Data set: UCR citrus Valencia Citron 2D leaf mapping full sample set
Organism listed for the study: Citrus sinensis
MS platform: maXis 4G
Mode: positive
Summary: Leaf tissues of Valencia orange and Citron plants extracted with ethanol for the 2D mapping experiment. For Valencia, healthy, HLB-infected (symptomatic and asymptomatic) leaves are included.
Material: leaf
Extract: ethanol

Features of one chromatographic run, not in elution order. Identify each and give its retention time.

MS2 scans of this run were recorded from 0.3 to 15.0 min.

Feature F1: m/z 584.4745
81.0677 (5), 87.0434 (5, C4H7O2+), 89.0594 (23, C4H9O2+), 97.1011 (12, C7H13+), 117.0898 (5, C6H13O2+), 133.0870 (24), 141.1630 (7, C10H21+), 161.1222 (5), 177.1114 (14, C8H17O4+), 178.1002 (5), 221.1385 (10, C10H21O5+), 240.1460 (6), 242.2520 (4), 268.0439 (6), 285.2804 (9, C18H37O2+), 329.3112 (7), 371.2435 (10), 521.2980 (5), 567.4462 (81, C30H63O9+), 568.4465 (25), 569.4655 (6), 584.4731 (100, C30H66NO9+ (precursor))
Call: Ion formula C30H66NO9+; adduct and structure open. Class: Organooxygen compounds. Estimated probability 0.96. RT = 9.6 min

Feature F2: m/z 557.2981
123.1157 (5, C9H15+), 239.2358 (54, C16H31O+), 240.2423 (8), 257.2463 (8, C16H33O2+), 313.2746 (100, C19H37O3+), 314.2764 (24), 315.2825 (6), 331.2839 (76, C19H39O4+), 332.2884 (25), 465.2507 (9, C22H41O8S+), 539.2852 (13, C25H47O10S+)
Call: C25H49O11S+; most likely C25H48O11S as [M+H]+. No structure assigned. Class: Glycerolipids. Estimated probability 0.98. RT = 7.1 min

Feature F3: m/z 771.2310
125.0600 (14, C7H9O2+), 163.0592 (15, C6H11O5+), 177.0534 (35, C10H9O3+), 287.0327 (14), 303.0509 (22, C15H11O7+), 313.0697 (42, C17H13O6+), 325.0790 (16), 343.0796 (100, C18H15O7+), 367.0876 (38, C13H19O12+), 379.0842 (18, C14H19O12+), 381.0752 (23, C24H13O5+), 397.0898 (18, C21H17O8+), 409.0901 (27, C22H17O8+), 427.0984 (44, C22H19O9+), 445.1134 (46, C22H21O10+), 463.1273 (21, C15H27O16+), 465.1391 (16, C22H25O11+), 505.1338 (21, C24H25O12+), 625.1735 (15, C28H33O16+), 740.1517 (14), 753.2322 (30), 771.2408 (17, C34H43O20+ (precursor))
Call: C34H43O20+; most likely C34H42O20 as [M+H]+. No structure assigned. Estimated probability 0.97. RT = 2.2 min

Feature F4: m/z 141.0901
81.0695 (100, C6H9+), 85.0648 (6, C5H9O+), 101.9407 (8), 109.0653 (59, C7H9O+), 133.0324 (6), 137.0573 (7), 138.9701 (7), 141.0899 (66, C8H13O2+ (precursor))
Call: Ion formula C8H13O2+; adduct and structure open. Estimated probability 1.00. RT = 4.6 min

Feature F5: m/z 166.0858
84.9568 (9), 98.9746 (11), 103.0571 (6), 107.0122 (6), 120.0805 (100, C8H10N+), 129.0134 (7), 131.0453 (7), 134.0032 (10), 135.0218 (5), 142.9766 (6), 143.0099 (6), 146.9362 (4), 149.0669 (11), 150.0914 (5), 152.0117 (17), 154.9627 (7), 166.0853 (13, C9H12NO2+ (precursor))
Call: Ion formula C9H12NO2+; adduct and structure open. Estimated probability 1.00. RT = 0.8 min.
Possible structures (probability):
- Cinnamic acid, O=C(O)C=Cc1ccccc1 as [M+NH4]+, p=0.22
- Phenylalanine, NC(Cc1ccccc1)C(=O)O as [M+H]+, p=0.08
- not listed, p=0.70

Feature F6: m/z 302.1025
81.0606 (5), 105.0313 (7), 107.0836 (9), 171.0698 (7), 197.0077 (8), 198.0561 (5), 201.8437 (6), 204.0162 (9), 212.0717 (12, C13H10NO2+), 216.0656 (9, C12H10NO3+), 228.8941 (11), 230.1169 (9, C14H16NO2+), 240.0597 (8), 241.0720 (32), 245.0579 (5), 251.9981 (9), 269.0697 (59), 270.0788 (5), 271.7473 (5), 272.0514 (8), 287.0782 (11), 302.1007 (100, C16H16NO5+ (precursor))
Call: C16H16NO5+; most likely C16H15NO5 as [M+H]+. No structure assigned. Estimated probability 0.91. RT = 4.4 min.
Possible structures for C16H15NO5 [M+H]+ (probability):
- COc1c(OC)c(O)c2c(c1O)c(=O)c1ccccc1n2C, p=0.06
- 1,3-dihydroxy-2,4-dimethoxy-10-methylacridin-9-one, COc1c(O)c(OC)c2c(c1O)c(=O)c1ccccc1n2C, p=0.05
- 1,5-dihydroxy-2,3-dimethoxy-10-methyl-9-acridone, COc1cc2c(c(O)c1OC)c(=O)c1cccc(O)c1n2C, p=0.03
- not listed, p=0.86

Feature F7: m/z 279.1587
105.0770 (7), 149.0234 (100, C8H5O3+), 150.0282 (18), 158.0667 (8), 159.0076 (7), 167.0373 (6), 177.0538 (4, C10H9O3+), 194.9855 (10), 218.0714 (11), 232.9719 (8), 240.1371 (9), 250.1063 (10), 275.1422 (4)
Call: C16H23O4+; most likely C16H22O4 as [M+H]+. No structure assigned. Class: Benzene and substituted derivatives. Estimated probability 0.92. RT = 7.8 min

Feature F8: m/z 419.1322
285.0346 (6), 301.0711 (5, C16H13O6+), 303.0508 (4, C15H11O7+), 318.0429 (7), 327.0623 (4), 329.0617 (6), 331.0007 (4), 331.0448 (7, C16H11O8+), 345.0623 (5, C17H13O8+), 346.0671 (7), 348.0948 (5), 358.1009 (5), 361.0918 (12, C18H17O8+), 362.0898 (6), 371.0714 (10), 374.0595 (6), 386.1020 (6), 389.0863 (62, C19H17O9+), 390.0926 (13), 404.1173 (13), 405.1101 (4), 419.1349 (100, C21H23O9+ (precursor))
Call: C21H23O9+; most likely C21H22O9 as [M+H]+. No structure assigned. Class: Flavonoids. Estimated probability 0.93. RT = 5.6 min

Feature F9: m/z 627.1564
147.0673 (9), 149.0780 (10), 176.0418 (11), 177.0638 (11), 200.9854 (9, C3H5O10+), 201.0565 (9), 207.0608 (18), 245.0361 (9), 302.0853 (16), 303.0528 (100, C8H15O12+), 304.0476 (23), 313.0897 (9, C14H17O8+), 314.0657 (11), 325.1619 (9, C17H25O6+), 349.0763 (11, C13H17O11+), 351.1628 (8), 358.0790 (10), 393.0438 (11, C17H13O11+), 446.1088 (15), 453.1923 (11), 465.0949 (9), 625.1529 (9)
Call: Ion formula C27H31O17+; adduct and structure open. Class: Flavonoids. Estimated probability 0.97. RT = 2.0 min

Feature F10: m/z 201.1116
81.0680 (13), 109.0640 (21, C7H9O+), 141.0903 (100, C8H13O2+), 142.0959 (5), 155.0679 (5), 169.0851 (40, C9H13O3+), 187.0945 (11, C9H15O4+)
Call: C10H17O4+; most likely C10H16O4 as [M+H]+. No structure assigned. Estimated probability 0.98. RT = 4.5 min.
Possible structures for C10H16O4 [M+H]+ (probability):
- dimethyl cyclohexanedicarboxylate, COC(=O)C1CCC(C(=O)OC)CC1, p=0.21
- dimethyl cyclohexane-1,1-dicarboxylate, COC(=O)C1(C(=O)OC)CCCCC1, p=0.08
- dimethyl (1R,2R)-cyclohexane-1,2-dicarboxylate, COC(=O)C1CCCCC1C(=O)OC, p=0.04
- dimethyl 3-methylcyclopentane-1,1-dicarboxylate, COC(=O)C1(C(=O)OC)CCC(C)C1, p=0.04
- not listed, p=0.63

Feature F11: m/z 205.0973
118.0339 (4), 118.0651 (18, C8H8N+), 130.0636 (6, C9H8N+), 139.0200 (4), 143.0640 (4), 144.0756 (10), 146.0586 (32, C9H8NO+), 159.0906 (6, C10H11N2+), 188.0705 (100, C11H10NO2+), 189.0779 (10)
Call: Tentative: Tryptophan (C11H12N2O2, [M+H]+), NC(Cc1c[nH]c2ccccc12)C(=O)O, or a close isomer. Alternative with the same formula: O=C(O)CNCc1c[nH]c2ccccc12. Class: Indoles and derivatives. RT = 1.2 min

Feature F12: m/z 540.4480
85.0996 (10, C6H13+), 89.0591 (32), 99.1163 (8, C7H15+), 133.0841 (25), 177.1123 (33), 195.1183 (6), 221.1347 (11), 282.2610 (7), 299.1932 (6), 323.1458 (7), 327.2040 (10), 329.3096 (10), 405.3045 (6), 477.2524 (6), 497.0482 (6), 501.3916 (8), 523.4213 (100, C28H59O8+), 523.4688 (15), 523.5258 (7), 524.4321 (20), 525.4316 (15), 540.4490 (33, C28H62NO8+ (precursor))
Call: Ion formula C28H62NO8+; adduct and structure open. This ion alone may not settle the call. Estimated probability 0.92. RT = 9.6 min

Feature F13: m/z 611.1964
85.0257 (17), 129.0537 (9, C6H9O3+), 147.0638 (5, C6H11O4+), 153.0183 (22, C7H5O4+), 177.0519 (8), 195.0284 (7, C9H7O5+), 301.0710 (14, C16H13O6+), 303.0857 (100, C16H15O6+), 304.0926 (15), 345.1006 (6, C11H21O12+), 413.1156 (4), 431.1323 (11, C22H23O9+), 449.1470 (14), 463.1205 (6, C22H23O11+), 465.1404 (26, C22H25O11+), 466.1358 (5)
Call: [M+H]+ of C28H34O15: Neohesperidin, COc1ccc(C2CC(=O)c3c(O)cc(OC4OC(CO)C(O)C(O)C4OC4OC(C)C(O)C(O)C4O)cc3O2)cc1O, or an isomer much like it. Class: Flavonoids. Estimated probability 0.95. RT = 2.4 min.
Possible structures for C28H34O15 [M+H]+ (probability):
- Hesperidin, COc1ccc(C2CC(=O)c3c(O)cc(OC4OC(COC5OC(C)C(O)C(O)C5O)C(O)C(O)C4O)cc3O2)cc1O, p=0.30
- Neohesperidin, COc1ccc(C2CC(=O)c3c(O)cc(OC4OC(CO)C(O)C(O)C4OC4OC(C)C(O)C(O)C4O)cc3O2)cc1O, p=0.15
- not listed, p=0.55

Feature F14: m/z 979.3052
129.0529 (5, C6H9O3+), 147.0433 (11, C9H7O2+), 175.0377 (17, C10H7O3+), 207.0647 (100, C11H11O4+), 208.0666 (9), 209.0764 (5), 303.0876 (14, C16H15O6+), 335.1167 (6, C10H23O12+), 345.0941 (9, C18H17O7+), 351.1085 (6, C17H19O8+), 353.1190 (4, C24H17O3+), 369.1169 (20, C17H21O9+), 370.1049 (4), 413.1476 (4), 431.1321 (7, C22H23O9+), 449.1758 (4), 465.1262 (7)
Call: C45H55O24+; most likely C45H54O24 as [M+H]+. No structure assigned. Estimated probability 0.92. RT = 3.0 min

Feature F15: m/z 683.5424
350.2573 (11), 353.2661 (100), 354.2698 (21), 515.3957 (7, C29H55O7+)
Call: Ion formula C38H76NaO8+; adduct and structure open. Estimated probability 0.99. RT = 9.4 min

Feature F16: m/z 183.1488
85.0621 (7), 156.1375 (100, C9H18NO+), 157.1406 (12), 183.1492 (47, C10H19N2O+ (precursor))
Call: C10H19N2O+; most likely C10H18N2O as [M+H]+. No structure assigned. Estimated probability 0.98. RT = 2.8 min

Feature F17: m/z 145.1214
79.0542 (7, C6H7+), 81.0700 (8, C6H9+), 98.9721 (7), 102.9675 (6), 109.1008 (100, C8H13+), 122.0209 (13), 127.1103 (23, C8H15O+)
Call: C8H17O2+; most likely C8H16O2 as [M+H]+. No structure assigned. Estimated probability 0.96. RT = 2.2 min

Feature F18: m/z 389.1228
267.0632 (1, C16H11O4+), 273.0399 (1, C14H9O6+), 285.0373 (1, C15H9O6+), 285.0774 (2), 288.0717 (1), 301.0292 (1), 313.0693 (5, C17H13O6+), 314.0804 (2), 316.0534 (1), 328.0955 (2), 329.0940 (1), 331.0817 (13, C17H15O7+), 332.0850 (4), 341.0653 (3, C18H13O7+), 345.0882 (1), 356.0882 (11), 357.0910 (2), 359.0667 (1), 373.0947 (2), 374.1004 (4), 375.1024 (1), 389.1232 (100, C20H21O8+ (precursor))
Call: [M+H]+ of C20H20O8: Artemetin, COc1ccc(-c2oc3cc(OC)c(OC)c(O)c3c(=O)c2OC)cc1OC, or an isomer much like it. Class: Flavonoids. Estimated probability 0.96. RT = 5.3 min.
Possible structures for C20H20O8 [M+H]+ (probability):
- Artemetin, COc1ccc(-c2oc3cc(OC)c(OC)c(O)c3c(=O)c2OC)cc1OC, p=0.21
- not listed, p=0.79

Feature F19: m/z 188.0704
107.9508 (5), 115.0551 (13, C9H7+), 117.0633 (4), 118.0658 (9, C8H8N+), 118.9373 (6), 129.9514 (6), 143.0663 (8), 144.0431 (6, C9H6NO+), 145.0859 (10), 146.0591 (56, C9H8NO+), 156.0534 (5), 159.9845 (6), 164.9472 (7), 168.0787 (9), 170.0609 (6, C11H8NO+), 177.0102 (6), 188.0709 (100, C11H10NO2+ (precursor))
Call: Ion formula C11H10NO2+; adduct and structure open. Estimated probability 0.99. RT = 1.3 min

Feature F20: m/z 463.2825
183.0387 (16), 201.0523 (8, C5H14O6P+), 337.2736 (100, C21H37O3+), 338.2777 (34)
Call: C23H44O7P+; most likely C23H43O7P as [M+H]+. No structure assigned. Class: Glycerophospholipids. Estimated probability 0.97. RT = 8.0 min.
Possible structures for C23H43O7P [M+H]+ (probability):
- CCCCCC=CCC=CCCCCCCCC(=O)OCC(O)COP(=O)(O)OCC, p=0.50
- CCCCCC=CCC=CCCCCCCCC(=O)OCC(O)COP(=O)(OC)OC (in silico), p=0.04
- CCCCCC=CCC=CCCCCCCCC(=O)OC(CO)COP(=O)(O)OCC (in silico), p=0.03
- not listed, p=0.43

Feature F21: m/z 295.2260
81.0744 (8), 93.0693 (10, C7H9+), 95.0847 (6, C7H11+), 99.0793 (20, C6H11O+), 107.0836 (12), 121.1022 (13, C9H13+), 125.0956 (9, C8H13O+), 127.1103 (6, C8H15O+), 135.1172 (28, C10H15+), 137.0959 (6, C9H13O+), 149.1323 (7, C11H17+), 161.1319 (7, C12H17+), 163.1091 (7), 171.0984 (6), 179.1426 (86, C12H19O+), 180.1466 (10), 189.1117 (6), 241.1932 (6, C18H25+), 259.2028 (7, C18H27O+), 277.2161 (100, C18H29O2+), 278.2187 (27), 295.2298 (16)
Call: C18H31O3+; most likely C18H30O3 as [M+H]+. No structure assigned. Estimated probability 0.91. RT = 7.5 min

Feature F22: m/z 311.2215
83.0798 (6), 93.0680 (15), 99.0781 (8), 100.0331 (14), 109.0626 (9), 133.0976 (11), 149.1349 (9), 153.0906 (10, C9H13O2+), 169.0482 (8, C8H9O4+), 179.1415 (5, C12H19O+), 191.9077 (6), 211.1251 (9), 229.2047 (11), 247.9888 (6), 265.2115 (8), 293.1392 (8), 293.2095 (100, C18H29O3+), 294.2078 (20), 295.2168 (12), 297.1751 (6), 309.2063 (8)
Call: C18H31O4+; most likely C18H30O4 as [M+H]+. No structure assigned. Estimated probability 0.95. RT = 6.9 min

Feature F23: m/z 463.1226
81.0676 (14), 109.0198 (12), 121.0987 (14), 177.0581 (14), 296.0688 (17), 298.0424 (12), 300.0594 (14), 303.0913 (34), 311.0438 (13), 313.0720 (67, C17H13O6+), 324.0656 (13), 328.0544 (25), 343.0808 (100, C18H15O7+), 353.0991 (19, C20H17O6+), 367.0792 (24, C20H15O7+), 368.0876 (12), 376.0928 (16), 397.1175 (13), 409.0975 (20), 427.1003 (20, C22H19O9+), 445.1055 (18), 463.1251 (39, C22H23O11+ (precursor))
Call: Ion formula C22H23O11+; adduct and structure open. Class: Flavonoids. Estimated probability 0.99. RT = 2.4 min

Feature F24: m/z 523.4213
85.1011 (20, C6H13+), 89.0582 (94), 91.0739 (15, C4H11O2+), 113.1334 (14, C8H17+), 117.0919 (21, C6H13O2+), 127.1445 (16), 133.0836 (71), 134.0884 (10), 142.1646 (11), 177.1109 (64), 178.1198 (11), 197.2272 (17, C14H29+), 221.1337 (18), 239.1456 (17), 241.2548 (10), 283.1771 (11), 285.2784 (39, C18H37O2+), 286.2862 (19), 327.2025 (100, C14H31O8+), 328.1980 (23), 331.3143 (13), 523.4222 (53, C28H59O8+ (precursor))
Call: C28H59O8+; most likely C28H58O8 as [M+H]+. No structure assigned. Class: Organooxygen compounds. Estimated probability 0.92. RT = 9.6 min.
Possible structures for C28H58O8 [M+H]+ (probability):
- CCCCCCCCCCCCCCOCCOCCOCCOCCOCCOCCOCCO, p=0.45
- not listed, p=0.55
